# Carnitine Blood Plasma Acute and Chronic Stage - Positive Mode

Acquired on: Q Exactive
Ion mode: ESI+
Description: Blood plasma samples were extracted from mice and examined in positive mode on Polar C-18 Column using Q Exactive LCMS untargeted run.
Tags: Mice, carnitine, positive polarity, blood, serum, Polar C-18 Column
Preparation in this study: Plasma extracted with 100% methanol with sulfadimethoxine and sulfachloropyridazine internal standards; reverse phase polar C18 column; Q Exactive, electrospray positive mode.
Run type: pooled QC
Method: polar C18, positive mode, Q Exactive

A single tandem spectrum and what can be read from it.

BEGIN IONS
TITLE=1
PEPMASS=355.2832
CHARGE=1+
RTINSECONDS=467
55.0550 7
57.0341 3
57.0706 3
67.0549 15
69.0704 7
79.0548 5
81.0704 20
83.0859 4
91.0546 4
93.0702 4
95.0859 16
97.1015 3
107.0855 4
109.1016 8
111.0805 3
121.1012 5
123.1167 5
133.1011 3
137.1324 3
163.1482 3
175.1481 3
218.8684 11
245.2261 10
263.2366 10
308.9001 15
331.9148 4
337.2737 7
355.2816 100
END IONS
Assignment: C21H38O4, [M+H]+: MG 18:2 or an isomer (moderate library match). Compound class: monoacylglycerol.
Peaks: 79.0548 C6H7+ | 81.0704 C6H9+ | 83.0859 C6H11+ | 91.0546 C7H7+ | 93.0702 C7H9+ | 95.0859 C7H11+ | 97.1015 C7H13+ | 107.0855 C8H11+ | 109.1016 C8H13+ | 111.0805 C7H11O+ | 121.1012 C9H13+ | 123.1167 C9H15+ | 133.1011 C10H13+ | 137.1324 C10H17+ | 163.1482 C12H19+ | 175.1481 C13H19+ | 245.2261 C18H29+ | 263.2366 C18H31O+ loss of C3H8O3 | 337.2737 C21H37O3+ loss of H2O | 355.2816 C21H39O4+ (precursor)
